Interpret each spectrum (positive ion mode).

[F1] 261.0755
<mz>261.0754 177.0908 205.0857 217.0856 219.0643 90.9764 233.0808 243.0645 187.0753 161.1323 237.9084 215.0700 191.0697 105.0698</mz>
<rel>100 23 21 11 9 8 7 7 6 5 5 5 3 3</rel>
Ion C14H13O5+, likely [M+H]+ of C14H12O5; structure open. RT = 0.5 min.
Assigned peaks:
261.0754 = C14H13O5+ (precursor)
243.0645 = C14H11O4+ (H2O lost)
233.0808 = C13H13O4+ (CO lost)
219.0643 = C12H11O4+ (C2H2O lost)
217.0856 = C13H13O3+ (CO2 lost)
215.0700 = C13H11O3+ (CH2O2 lost)
205.0857 = C12H13O3+ (C2O2 lost)
191.0697 = C11H11O3+ (C3H2O2 lost)
187.0753 = C12H11O2+ (C2H2O3 lost)
177.0908 = C11H13O2+ (C3O3 lost)
105.0698 = C8H9+ (C6H4O5 lost)
Structure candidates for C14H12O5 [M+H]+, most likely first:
0.06 COc1cc(O)c2c(=O)oc3c(c2c1)C(=O)CC3C
0.06 1-deoxyrubralactone, COc1cc(O)c2c(=O)oc3c(c2c1)C(C)CC3=O
0.04 6-hydroxy-2,3,8-trimethyl-4-oxochromene-5,7-dicarbaldehyde, Cc1oc2c(C)c(C=O)c(O)c(C=O)c2c(=O)c1C
0.84 other

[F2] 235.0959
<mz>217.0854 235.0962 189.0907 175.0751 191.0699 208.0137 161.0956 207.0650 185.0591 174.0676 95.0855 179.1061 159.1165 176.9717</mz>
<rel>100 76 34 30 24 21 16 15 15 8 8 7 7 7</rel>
Ion C13H15O4+, likely [M+H]+ of C13H14O4; structure open. RT = 0.5 min.
Assigned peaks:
235.0962 = C13H15O4+ (precursor)
217.0854 = C13H13O3+ (H2O lost)
207.0650 = C11H11O4+ (C2H4 lost)
191.0699 = C11H11O3+ (C2H4O lost)
189.0907 = C12H13O2+ (CH2O2 lost)
185.0591 = C12H9O2+ (CH6O2 lost)
179.1061 = C11H15O2+ (C2O2 lost)
175.0751 = C11H11O2+ (C2H4O2 lost)
161.0956 = C11H13O+ (C2H2O3 lost)
95.0855 = C7H11+ (C6H4O4 lost)

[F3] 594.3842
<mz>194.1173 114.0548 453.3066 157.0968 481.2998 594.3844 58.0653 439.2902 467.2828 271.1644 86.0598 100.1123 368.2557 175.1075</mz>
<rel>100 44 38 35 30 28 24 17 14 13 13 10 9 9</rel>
Level 3: C30H51N5O7 | [M+H]+ | Destruxin B or isomer | CCC(C)C1NC(=O)C2CCCN2C(=O)C(CC(C)C)OC(=O)CCNC(=O)C(C)N(C)C(=O)C(C(C)C)N(C)C1=O. Belongs to Peptidomimetics. RT = 0.5 min.
Assigned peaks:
594.3844 = C30H52N5O7+ (precursor)
481.2998 = C24H41N4O6+ (C6H11NO lost)
453.3066 = C23H41N4O5+ (C7H11NO2 lost)
271.1644 = C13H23N2O4+
194.1173 = C11H16NO2+
175.1075 = C7H15N2O3+
157.0968 = C7H13N2O2+
114.0548 = C5H8NO2+
86.0598 = C4H8NO+
58.0653 = C3H8N+

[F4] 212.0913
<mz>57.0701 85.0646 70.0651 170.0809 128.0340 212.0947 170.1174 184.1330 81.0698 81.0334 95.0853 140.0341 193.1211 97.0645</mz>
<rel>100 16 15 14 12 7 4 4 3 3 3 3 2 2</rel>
Composition C10H14NO4+; not identified further. RT = 0.6 min.
Assigned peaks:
170.0809 = C8H12NO3+ (C2H2O lost)
128.0340 = C5H6NO3+ (C5H8O lost)
85.0646 = C5H9O+ (C5H5NO3 lost)
70.0651 = C4H8N+ (C6H6O4 lost)
57.0701 = C4H9+ (C6H5NO4 lost)

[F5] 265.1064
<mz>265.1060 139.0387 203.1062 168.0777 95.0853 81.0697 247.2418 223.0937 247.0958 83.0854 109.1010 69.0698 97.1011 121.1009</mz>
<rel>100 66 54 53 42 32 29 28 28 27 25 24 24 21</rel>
Composition C14H17O5+; not identified further. RT = 0.6 min.
Assigned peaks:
265.1060 = C14H17O5+ (precursor)
247.0958 = C14H15O4+ (H2O lost)
203.1062 = C13H15O2+ (CH2O3 lost)
168.0777 = C9H12O3+•
139.0387 = C7H7O3+ (C7H10O2 lost)
121.1009 = C9H13+ (C5H4O5 lost)
109.1010 = C8H13+ (C6H4O5 lost)
97.1011 = C7H13+ (C7H4O5 lost)
95.0853 = C7H11+ (C7H6O5 lost)
83.0854 = C6H11+ (C8H6O5 lost)
81.0697 = C6H9+ (C8H8O5 lost)
69.0698 = C5H9+ (C9H8O5 lost)

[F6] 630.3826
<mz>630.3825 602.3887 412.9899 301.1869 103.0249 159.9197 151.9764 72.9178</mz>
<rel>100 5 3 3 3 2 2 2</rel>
Ion C31H53N5NaO7+, likely [M+Na]+ of C31H53N5O7; structure open. Class: Peptidomimetics. Another ion of the same compound would help confirm this. RT = 0.6 min.
Assigned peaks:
630.3825 = C31H53N5NaO7+ (precursor)
602.3887 = C30H53N5NaO6+ (CO lost)
301.1869 = C13H25N4O4+

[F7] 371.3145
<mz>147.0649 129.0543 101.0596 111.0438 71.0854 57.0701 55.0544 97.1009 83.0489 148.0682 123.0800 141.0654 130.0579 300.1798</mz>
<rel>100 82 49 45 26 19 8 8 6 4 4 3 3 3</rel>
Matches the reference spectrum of Di(2-ethylhexyl) adipate. Formula C22H42O4, ion [M+H]+, structure CCCCC(CC)COC(=O)CCCCC(=O)OCC(CC)CCCC. (Lipids and lipid-like molecules > Fatty Acyls). RT = 0.7 min.
Assigned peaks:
147.0649 = C6H11O4+
129.0543 = C6H9O3+
111.0438 = C6H7O2+
101.0596 = C5H9O2+
71.0854 = C5H11+
57.0701 = C4H9+
55.0544 = C4H7+

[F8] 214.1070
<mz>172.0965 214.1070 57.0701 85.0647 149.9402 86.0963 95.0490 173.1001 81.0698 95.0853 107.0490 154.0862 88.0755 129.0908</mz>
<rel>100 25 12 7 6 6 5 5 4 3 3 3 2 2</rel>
Composition C10H16NO4+; not identified further. RT = 0.7 min.
Assigned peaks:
214.1070 = C10H16NO4+ (precursor)
172.0965 = C8H14NO3+ (C2H2O lost)
95.0490 = C6H7O+ (C4H9NO3 lost)
86.0963 = C5H12N+ (C5H4O4 lost)
85.0647 = C5H9O+ (C5H7NO3 lost)
57.0701 = C4H9+ (C6H7NO4 lost)

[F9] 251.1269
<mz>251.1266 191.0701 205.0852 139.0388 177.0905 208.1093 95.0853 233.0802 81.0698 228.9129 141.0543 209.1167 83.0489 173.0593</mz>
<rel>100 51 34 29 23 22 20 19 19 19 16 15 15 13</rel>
Composition C14H19O4+; not identified further. RT = 0.7 min.
Assigned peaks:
251.1266 = C14H19O4+ (precursor)
209.1167 = C12H17O3+ (C2H2O lost)
208.1093 = C12H16O3+•
205.0852 = C12H13O3+ (C2H6O lost)
191.0701 = C11H11O3+ (C3H8O lost)
177.0905 = C11H13O2+ (C3H6O2 lost)
173.0593 = C11H9O2+ (C3H10O2 lost)
141.0543 = C7H9O3+ (C7H10O lost)
139.0388 = C7H7O3+ (C7H12O lost)
95.0853 = C7H11+ (C7H8O4 lost)
83.0489 = C5H7O+ (C9H12O3 lost)
81.0698 = C6H9+ (C8H10O4 lost)

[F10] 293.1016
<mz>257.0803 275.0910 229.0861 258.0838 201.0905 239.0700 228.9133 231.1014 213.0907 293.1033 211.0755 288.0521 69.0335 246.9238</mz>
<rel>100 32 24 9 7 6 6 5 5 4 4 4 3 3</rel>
[M+H]+ of C15H16O6. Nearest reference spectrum Altenuene, C1C(O)C(O)C=C2c3cc(OC)cc(O)c3C(=O)OC12C; the fit is partial, so an isomer is as likely. Compound class: Organoheterocyclic compounds > Benzopyrans. RT = 0.8 min.
Assigned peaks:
293.1033 = C15H17O6+ (precursor)
275.0910 = C15H15O5+ (H2O lost)
257.0803 = C15H13O4+ (2 H2O lost)
239.0700 = C15H11O3+ (3 H2O lost)
231.1014 = C14H15O3+ (CH2O3 lost)
229.0861 = C14H13O3+ (CH2O2 + H2O lost)
213.0907 = C14H13O2+ (CH4O4 lost)
211.0755 = C14H11O2+ (CH6O4 lost)
201.0905 = C13H13O2+ (C2H4O4 lost)
69.0335 = C4H5O+

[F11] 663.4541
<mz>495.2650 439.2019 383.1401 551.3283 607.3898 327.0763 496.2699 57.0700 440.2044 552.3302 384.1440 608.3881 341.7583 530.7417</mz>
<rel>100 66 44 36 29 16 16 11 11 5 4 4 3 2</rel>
[M+H]+, C42H63O4P, CC(C)(C)c1ccc(OP(=O)(Oc2ccc(C(C)(C)C)cc2C(C)(C)C)Oc2ccc(C(C)(C)C)cc2C(C)(C)C)c(C(C)(C)C)c1, Tris(2,4-di-tert-butylphenyl)phosphate [level 2]. Class: Organic acids and derivatives > Organic phosphoric acids and derivatives. RT = 0.9 min.
Assigned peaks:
607.3898 = C38H56O4P+ (C4H8 lost)
551.3283 = C34H48O4P+ (C8H16 lost)
495.2650 = C30H40O4P+ (C12H24 lost)
439.2019 = C26H32O4P+
383.1401 = C22H24O4P+
327.0763 = C18H16O4P+

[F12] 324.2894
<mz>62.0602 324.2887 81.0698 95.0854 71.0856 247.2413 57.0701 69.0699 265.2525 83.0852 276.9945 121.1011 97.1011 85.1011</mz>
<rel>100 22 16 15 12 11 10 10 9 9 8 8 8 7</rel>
Level 3: NAE 18:2 | C20H37NO2 | [M+H]+. RT = 0.9 min.
Assigned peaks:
324.2887 = C20H38NO2+ (precursor)
265.2525 = C18H33O+ (C2H5NO lost)
247.2413 = C18H31+ (C2H7NO2 lost)
121.1011 = C9H13+
97.1011 = C7H13+
95.0854 = C7H11+
85.1011 = C6H13+
83.0852 = C6H11+
81.0698 = C6H9+
71.0856 = C5H11+
69.0699 = C5H9+
62.0602 = C2H8NO+
57.0701 = C4H9+

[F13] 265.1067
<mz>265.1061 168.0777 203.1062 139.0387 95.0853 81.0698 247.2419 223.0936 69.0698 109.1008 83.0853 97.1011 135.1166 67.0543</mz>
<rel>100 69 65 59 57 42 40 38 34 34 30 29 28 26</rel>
Composition C14H17O5+; not identified further. RT = 0.9 min.
Assigned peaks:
265.1061 = C14H17O5+ (precursor)
203.1062 = C13H15O2+ (CH2O3 lost)
168.0777 = C9H12O3+•
139.0387 = C7H7O3+ (C7H10O2 lost)
135.1166 = C10H15+ (C4H2O5 lost)
109.1008 = C8H13+ (C6H4O5 lost)
97.1011 = C7H13+ (C7H4O5 lost)
95.0853 = C7H11+ (C7H6O5 lost)
83.0853 = C6H11+ (C8H6O5 lost)
81.0698 = C6H9+ (C8H8O5 lost)
69.0698 = C5H9+ (C9H8O5 lost)
67.0543 = C5H7+ (C9H10O5 lost)

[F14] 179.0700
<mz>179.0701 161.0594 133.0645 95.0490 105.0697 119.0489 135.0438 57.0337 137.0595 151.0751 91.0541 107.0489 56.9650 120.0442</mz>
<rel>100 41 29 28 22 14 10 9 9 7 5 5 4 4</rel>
Composition C10H11O3+; not identified further. RT = 1.0 min.
Assigned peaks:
179.0701 = C10H11O3+ (precursor)
161.0594 = C10H9O2+ (H2O lost)
151.0751 = C9H11O2+ (CO lost)
137.0595 = C8H9O2+ (C2H2O lost)
135.0438 = C8H7O2+ (C2H4O lost)
133.0645 = C9H9O+ (CH2O2 lost)
119.0489 = C8H7O+ (C2H4O2 lost)
107.0489 = C7H7O+ (C3H4O2 lost)
105.0697 = C8H9+ (C2H2O3 lost)
95.0490 = C6H7O+ (C4H4O2 lost)
91.0541 = C7H7+ (C3H4O3 lost)
57.0337 = C3H5O+ (C7H6O2 lost)

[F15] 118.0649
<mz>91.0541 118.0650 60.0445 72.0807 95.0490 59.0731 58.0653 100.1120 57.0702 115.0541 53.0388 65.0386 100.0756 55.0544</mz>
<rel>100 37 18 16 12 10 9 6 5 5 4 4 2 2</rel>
Composition C8H8N+; not identified further. RT = 1.1 min.
Assigned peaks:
118.0650 = C8H8N+ (precursor)
91.0541 = C7H7+ (HCN lost)
53.0388 = C4H5+ (C4H3N lost)

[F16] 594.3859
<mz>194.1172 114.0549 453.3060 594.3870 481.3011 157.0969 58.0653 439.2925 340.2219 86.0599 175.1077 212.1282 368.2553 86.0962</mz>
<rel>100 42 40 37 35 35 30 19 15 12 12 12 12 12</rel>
[M+H]+ of C30H51N5O7. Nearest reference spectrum Destruxin B, CCC(C)C1NC(=O)C2CCCN2C(=O)C(CC(C)C)OC(=O)CCNC(=O)C(C)N(C)C(=O)C(C(C)C)N(C)C1=O; the fit is partial, so an isomer is as likely. (Organic acids and derivatives / Peptidomimetics). RT = 1.1 min.
Assigned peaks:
594.3870 = C30H52N5O7+ (precursor)
481.3011 = C24H41N4O6+ (C6H11NO lost)
453.3060 = C23H41N4O5+ (C7H11NO2 lost)
340.2219 = C17H30N3O4+
212.1282 = C11H18NO3+
194.1172 = C11H16NO2+
175.1077 = C7H15N2O3+
157.0969 = C7H13N2O2+
114.0549 = C5H8NO2+
86.0962 = C5H12N+
86.0599 = C4H8NO+
58.0653 = C3H8N+

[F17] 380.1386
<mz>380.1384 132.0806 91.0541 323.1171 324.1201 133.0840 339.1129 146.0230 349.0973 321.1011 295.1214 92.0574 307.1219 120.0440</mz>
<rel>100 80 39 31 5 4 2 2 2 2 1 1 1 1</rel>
Putatively Benzomalvin B (C24H17N3O2, [M+H]+): c12ccccc1-n1c(nc3ccccc3c1=O)C(=Cc1ccccc1)N(C)C2=O. Belongs to Organoheterocyclic compounds / Pyrimidodiazepines. RT = 1.3 min.
Assigned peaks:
380.1384 = C24H18N3O2+ (precursor)
349.0973 = C23H13N2O2+ (CH5N lost)
339.1129 = C22H15N2O2+ (C2H3N lost)
323.1171 = C22H15N2O+ (C2H3NO lost)
321.1011 = C22H13N2O+ (C2H5NO lost)
307.1219 = C22H15N2+ (C2H3NO2 lost)
295.1214 = C21H15N2+ (C3H3NO2 lost)
132.0806 = C9H10N+
120.0440 = C7H6NO+
91.0541 = C7H7+ benzyl/tropylium

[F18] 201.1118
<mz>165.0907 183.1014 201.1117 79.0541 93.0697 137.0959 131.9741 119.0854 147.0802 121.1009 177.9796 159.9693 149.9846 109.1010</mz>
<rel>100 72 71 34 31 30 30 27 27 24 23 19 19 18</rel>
Composition C10H17O4+; not identified further. RT = 1.4 min.
Assigned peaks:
201.1117 = C10H17O4+ (precursor)
183.1014 = C10H15O3+ (H2O lost)
165.0907 = C10H13O2+ (2 H2O lost)
147.0802 = C10H11O+ (3 H2O lost)
137.0959 = C9H13O+ (CH2O2 + H2O lost)
121.1009 = C9H13+ (CH4O4 lost)
119.0854 = C9H11+ (CH6O4 lost)
109.1010 = C8H13+ (C2H4O4 lost)
93.0697 = C7H9+ (C3H8O4 lost)
79.0541 = C6H7+ (C4H10O4 lost)

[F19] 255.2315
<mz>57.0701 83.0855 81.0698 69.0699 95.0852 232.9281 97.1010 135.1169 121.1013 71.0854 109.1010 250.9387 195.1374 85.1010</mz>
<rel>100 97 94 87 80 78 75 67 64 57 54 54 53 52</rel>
Composition C16H31O2+; not identified further. Class: Fatty Acyls. RT = 1.5 min.
Assigned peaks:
135.1169 = C10H15+ (C6H16O2 lost)
121.1013 = C9H13+ (C7H18O2 lost)
109.1010 = C8H13+ (C8H18O2 lost)
97.1010 = C7H13+ (C9H18O2 lost)
95.0852 = C7H11+ (C9H20O2 lost)
85.1010 = C6H13+ (C10H18O2 lost)
83.0855 = C6H11+ (C10H20O2 lost)
81.0698 = C6H9+ (C10H22O2 lost)
71.0854 = C5H11+ (C11H20O2 lost)
69.0699 = C5H9+ (C11H22O2 lost)
57.0701 = C4H9+ (C12H22O2 lost)

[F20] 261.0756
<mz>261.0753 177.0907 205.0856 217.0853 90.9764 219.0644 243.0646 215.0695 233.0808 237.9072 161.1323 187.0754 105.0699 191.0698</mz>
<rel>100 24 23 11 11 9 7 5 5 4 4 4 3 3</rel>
Ion C14H13O5+, likely [M+H]+ of C14H12O5; structure open. RT = 1.6 min.
Assigned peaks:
261.0753 = C14H13O5+ (precursor)
243.0646 = C14H11O4+ (H2O lost)
233.0808 = C13H13O4+ (CO lost)
219.0644 = C12H11O4+ (C2H2O lost)
217.0853 = C13H13O3+ (CO2 lost)
215.0695 = C13H11O3+ (CH2O2 lost)
205.0856 = C12H13O3+ (C2O2 lost)
191.0698 = C11H11O3+ (C3H2O2 lost)
187.0754 = C12H11O2+ (C2H2O3 lost)
177.0907 = C11H13O2+ (C3O3 lost)
105.0699 = C8H9+ (C6H4O5 lost)
Structure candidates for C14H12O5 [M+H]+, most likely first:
0.06 COc1cc(O)c2c(=O)oc3c(c2c1)C(=O)CC3C
0.06 1-deoxyrubralactone, COc1cc(O)c2c(=O)oc3c(c2c1)C(C)CC3=O
0.04 6-hydroxy-2,3,8-trimethyl-4-oxochromene-5,7-dicarbaldehyde, Cc1oc2c(C)c(C=O)c(O)c(C=O)c2c(=O)c1C
0.84 other

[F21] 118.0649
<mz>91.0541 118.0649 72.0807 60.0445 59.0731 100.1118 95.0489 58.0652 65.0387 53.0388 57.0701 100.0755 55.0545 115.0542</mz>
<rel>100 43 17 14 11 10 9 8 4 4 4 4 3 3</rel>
Composition C8H8N+; not identified further. RT = 1.6 min.
Assigned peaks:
118.0649 = C8H8N+ (precursor)
91.0541 = C7H7+ (HCN lost)
65.0387 = C5H5+ (C3H3N lost)
53.0388 = C4H5+ (C4H3N lost)

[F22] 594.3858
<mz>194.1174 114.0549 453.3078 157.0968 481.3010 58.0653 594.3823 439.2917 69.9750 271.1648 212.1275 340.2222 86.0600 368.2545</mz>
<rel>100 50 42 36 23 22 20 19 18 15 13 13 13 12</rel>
Ion C30H52N5O7+, likely [M+H]+ of C30H51N5O7; structure open. Class: Peptidomimetics. RT = 1.6 min.
Assigned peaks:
594.3823 = C30H52N5O7+ (precursor)
481.3010 = C24H41N4O6+ (C6H11NO lost)
439.2917 = C22H39N4O5+ (C8H13NO2 lost)
368.2545 = C19H34N3O4+
340.2222 = C17H30N3O4+
271.1648 = C13H23N2O4+
212.1275 = C11H18NO3+
194.1174 = C11H16NO2+
157.0968 = C7H13N2O2+
114.0549 = C5H8NO2+
86.0600 = C4H8NO+
58.0653 = C3H8N+
Structure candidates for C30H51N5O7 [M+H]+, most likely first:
0.30 Destruxin B, CCC(C)C1N=C(O)C2CCCN2C(=O)C(CC(C)C)OC(=O)CCN=C(O)C(C)N(C)C(=O)C(C(C)C)N(C)C1=O
0.05 Bursaphelocide-B, CCC(C)C1N=C(O)C2CCCN2C(=O)C(C(C)CC)OC(=O)CCN=C(O)C(C)N(C)C(=O)C(C(C)C)N(C)C1=O
0.03 CCC(C)C1OC(=O)CCNC(=O)C(C)N(C)C(=O)C(C(C)C)N(C)C(=O)C(CC(C)C)NC(=O)C2CCCN2C1=O
0.62 other

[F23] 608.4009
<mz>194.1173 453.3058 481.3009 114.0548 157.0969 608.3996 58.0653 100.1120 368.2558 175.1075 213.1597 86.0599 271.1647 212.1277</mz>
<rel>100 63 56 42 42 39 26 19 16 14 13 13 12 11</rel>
Ion C31H54N5O7+, likely [M+H]+ of C31H53N5O7; structure open. Class: Peptidomimetics. RT = 1.7 min.
Assigned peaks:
608.3996 = C31H54N5O7+ (precursor)
481.3009 = C24H41N4O6+ (C7H13NO lost)
453.3058 = C23H41N4O5+ (C8H13NO2 lost)
271.1647 = C13H23N2O4+
213.1597 = C11H21N2O2+
212.1277 = C11H18NO3+
194.1173 = C11H16NO2+
175.1075 = C7H15N2O3+
157.0969 = C7H13N2O2+
114.0548 = C5H8NO2+
100.1120 = C6H14N+
86.0599 = C4H8NO+
58.0653 = C3H8N+
Structure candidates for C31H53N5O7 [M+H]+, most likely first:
0.07 CCC(C)C1NC(=O)C2CCCN2C(=O)C(C(C)CC)OC(=O)CCNC(=O)C(C)N(C)C(=O)C(C(C)CC)N(C)C1=O
0.06 CCC(C)C1N=C(O)C2CCCN2C(=O)C(CC(C)C)OC(=O)CCN=C(O)C(C)N(C)C(=O)C(C(C)CC)N(C)C1=O
0.87 other

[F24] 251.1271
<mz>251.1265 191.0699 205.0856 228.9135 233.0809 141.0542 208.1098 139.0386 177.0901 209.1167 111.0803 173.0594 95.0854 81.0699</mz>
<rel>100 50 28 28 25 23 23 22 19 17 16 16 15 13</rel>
Composition C14H19O4+; not identified further. RT = 1.7 min.
Assigned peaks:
251.1265 = C14H19O4+ (precursor)
209.1167 = C12H17O3+ (C2H2O lost)
208.1098 = C12H16O3+•
205.0856 = C12H13O3+ (C2H6O lost)
191.0699 = C11H11O3+ (C3H8O lost)
177.0901 = C11H13O2+ (C3H6O2 lost)
173.0594 = C11H9O2+ (C3H10O2 lost)
141.0542 = C7H9O3+ (C7H10O lost)
139.0386 = C7H7O3+ (C7H12O lost)
111.0803 = C7H11O+ (C7H8O3 lost)
95.0854 = C7H11+ (C7H8O4 lost)
81.0699 = C6H9+ (C8H10O4 lost)

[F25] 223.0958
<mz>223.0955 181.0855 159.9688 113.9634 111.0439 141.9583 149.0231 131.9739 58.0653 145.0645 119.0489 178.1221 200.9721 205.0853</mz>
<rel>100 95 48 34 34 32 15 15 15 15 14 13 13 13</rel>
Ion C12H15O4+, likely [M+H]+ of C12H14O4; structure open. RT = 1.9 min.
Assigned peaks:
223.0955 = C12H15O4+ (precursor)
205.0853 = C12H13O3+ (H2O lost)
181.0855 = C10H13O3+ (C2H2O lost)
149.0231 = C8H5O3+ (C4H10O lost)
145.0645 = C10H9O+ (C2H6O3 lost)
119.0489 = C8H7O+ (C4H8O3 lost)
111.0439 = C6H7O2+ (C6H8O2 lost)

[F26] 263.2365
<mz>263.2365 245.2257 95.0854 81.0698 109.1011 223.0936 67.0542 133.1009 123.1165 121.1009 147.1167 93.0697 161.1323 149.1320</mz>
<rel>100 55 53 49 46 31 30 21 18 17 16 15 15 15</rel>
Composition C18H31O+; not identified further. Class: Fatty Acyls. RT = 1.9 min.
Assigned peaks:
263.2365 = C18H31O+ (precursor)
245.2257 = C18H29+ (H2O lost)
161.1323 = C12H17+ (C6H14O lost)
149.1320 = C11H17+ (C7H14O lost)
147.1167 = C11H15+ (C7H16O lost)
133.1009 = C10H13+ (C8H18O lost)
123.1165 = C9H15+ (C9H16O lost)
121.1009 = C9H13+ (C9H18O lost)
109.1011 = C8H13+ (C10H18O lost)
95.0854 = C7H11+ (C11H20O lost)
93.0697 = C7H9+ (C11H22O lost)
81.0698 = C6H9+ (C12H22O lost)
67.0542 = C5H7+ (C13H24O lost)

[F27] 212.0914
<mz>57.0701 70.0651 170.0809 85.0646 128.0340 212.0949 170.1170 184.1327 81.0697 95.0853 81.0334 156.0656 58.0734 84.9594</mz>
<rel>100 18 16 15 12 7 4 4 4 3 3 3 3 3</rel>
Composition C10H14NO4+; not identified further. RT = 2.2 min.
Assigned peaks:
170.0809 = C8H12NO3+ (C2H2O lost)
128.0340 = C5H6NO3+ (C5H8O lost)
85.0646 = C5H9O+ (C5H5NO3 lost)
70.0651 = C4H8N+ (C6H6O4 lost)
57.0701 = C4H9+ (C6H5NO4 lost)

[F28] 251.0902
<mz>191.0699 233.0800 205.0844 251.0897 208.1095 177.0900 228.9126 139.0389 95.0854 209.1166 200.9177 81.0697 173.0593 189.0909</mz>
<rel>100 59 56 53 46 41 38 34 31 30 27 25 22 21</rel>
Composition C13H15O5+; not identified further. RT = 2.3 min.
Assigned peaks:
251.0897 = C13H15O5+ (precursor)
233.0800 = C13H13O4+ (H2O lost)
191.0699 = C11H11O3+ (C2H4O2 lost)
189.0909 = C12H13O2+ (CH2O3 lost)
177.0900 = C11H13O2+ (C2H2O3 lost)
173.0593 = C11H9O2+ (C2H6O3 lost)
139.0389 = C7H7O3+ (C6H8O2 lost)
95.0854 = C7H11+ (C6H4O5 lost)
81.0697 = C6H9+ (C7H6O5 lost)
Structure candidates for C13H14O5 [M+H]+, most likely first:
0.10 Citrinin, CC1=C2C(=COC(C)C2C)C(O)=C(C(=O)O)C1=O
0.90 other

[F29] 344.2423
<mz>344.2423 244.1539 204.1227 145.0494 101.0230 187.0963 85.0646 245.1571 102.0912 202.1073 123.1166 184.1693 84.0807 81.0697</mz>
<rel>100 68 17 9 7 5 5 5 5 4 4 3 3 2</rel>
Composition C18H34NO5+; not identified further. Class: Fatty Acyls. RT = 3.1 min.
Assigned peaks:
344.2423 = C18H34NO5+ (precursor)
244.1539 = C12H22NO4+ (C6H12O lost)
204.1227 = C9H18NO4+ (C9H16O lost)
202.1073 = C9H16NO4+ (C9H18O lost)
187.0963 = C9H15O4+ (C9H19NO lost)
184.1693 = C11H22NO+ (C7H12O4 lost)
145.0494 = C6H9O4+ (C12H25NO lost)
123.1166 = C9H15+
102.0912 = C5H12NO+
101.0230 = C4H5O3+
85.0646 = C5H9O+
84.0807 = C5H10N+

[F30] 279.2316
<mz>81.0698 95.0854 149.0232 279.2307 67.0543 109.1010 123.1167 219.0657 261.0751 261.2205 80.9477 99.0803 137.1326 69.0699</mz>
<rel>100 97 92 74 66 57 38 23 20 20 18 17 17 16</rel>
Composition C18H31O2+; not identified further. Possibly formed in the source. RT = 3.4 min.
Assigned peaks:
279.2307 = C18H31O2+ (precursor)
261.2205 = C18H29O+ (H2O lost)
137.1326 = C10H17+ (C8H14O2 lost)
123.1167 = C9H15+ (C9H16O2 lost)
109.1010 = C8H13+ (C10H18O2 lost)
99.0803 = C6H11O+ (C12H20O lost)
95.0854 = C7H11+ (C11H20O2 lost)
81.0698 = C6H9+ (C12H22O2 lost)
69.0699 = C5H9+
67.0543 = C5H7+

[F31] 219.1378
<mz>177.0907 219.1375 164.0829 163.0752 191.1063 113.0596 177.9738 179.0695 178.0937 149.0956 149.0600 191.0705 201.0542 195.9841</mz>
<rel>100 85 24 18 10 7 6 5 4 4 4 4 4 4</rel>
Composition C14H19O2+; not identified further. RT = 3.5 min.
Assigned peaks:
219.1375 = C14H19O2+ (precursor)
191.1063 = C12H15O2+ (C2H4 lost)
177.0907 = C11H13O2+ (C3H6 lost)
164.0829 = C10H12O2+•
163.0752 = C10H11O2+ (C4H8 lost)
149.0956 = C10H13O+ (C4H6O lost)
149.0600 = C9H9O2+ (C5H10 lost)
113.0596 = C6H9O2+ (C8H10 lost)
Structure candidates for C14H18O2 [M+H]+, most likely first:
0.12 2,2,7,7-tetramethyl-3,6-dihydrofuro[3,2-g][1]benzofuran, CC1(C)Cc2ccc3c(c2O1)OC(C)(C)C3
0.05 3,8-dimethyl-2,3,4,7,8,9-hexahydropyrano[2,3-g]chromene, CC1COc2cc3c(cc2C1)OCC(C)C3
0.04 2,2-dimethyl-7-(2-methylprop-2-enoxy)-3H-1-benzofuran, C=C(C)COc1cccc2c1OC(C)(C)C2
0.79 other

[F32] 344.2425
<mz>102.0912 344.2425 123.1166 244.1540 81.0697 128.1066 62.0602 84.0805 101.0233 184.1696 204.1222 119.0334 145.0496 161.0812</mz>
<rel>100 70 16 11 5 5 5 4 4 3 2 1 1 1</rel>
Ion C18H34NO5+, likely [M+H]+ of C18H33NO5; structure open. Class: Fatty Acyls. RT = 3.5 min.
Assigned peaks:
344.2425 = C18H34NO5+ (precursor)
244.1540 = C12H22NO4+ (C6H12O lost)
128.1066 = C7H14NO+
123.1166 = C9H15+
102.0912 = C5H12NO+
84.0805 = C5H10N+
81.0697 = C6H9+
62.0602 = C2H8NO+
Structure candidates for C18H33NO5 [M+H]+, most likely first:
0.07 CCCOC(=O)CCC(=O)OC1CC(C)(C)N(CCO)C(C)(C)C1 (in silico)
0.04 CC(C)OC(=O)CCC(=O)OC1CC(C)(C)N(CCO)C(C)(C)C1 (in silico)
0.89 other

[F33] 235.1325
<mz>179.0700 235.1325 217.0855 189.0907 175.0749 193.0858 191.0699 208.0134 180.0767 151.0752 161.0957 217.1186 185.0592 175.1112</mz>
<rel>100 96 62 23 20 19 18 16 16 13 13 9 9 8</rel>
Composition C14H19O3+; not identified further. RT = 3.5 min.
Assigned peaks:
235.1325 = C14H19O3+ (precursor)
193.0858 = C11H13O3+ (C3H6 lost)
191.0699 = C11H11O3+ (C3H8 lost)
189.0907 = C12H13O2+ (C2H6O lost)
179.0700 = C10H11O3+ (C4H8 lost)
175.1112 = C12H15O+ (C2H4O2 lost)
175.0749 = C11H11O2+ (C3H8O lost)
161.0957 = C11H13O+ (C3H6O2 lost)
151.0752 = C9H11O2+ (C5H8O lost)

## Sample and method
Acquired on: Q Exactive
Preparation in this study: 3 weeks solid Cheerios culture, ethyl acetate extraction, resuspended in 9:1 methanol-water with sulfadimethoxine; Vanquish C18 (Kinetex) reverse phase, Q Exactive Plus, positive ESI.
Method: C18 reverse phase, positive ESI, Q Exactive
Run type: pooled QC
Title: Chemical and Genetic Fungal Diversity
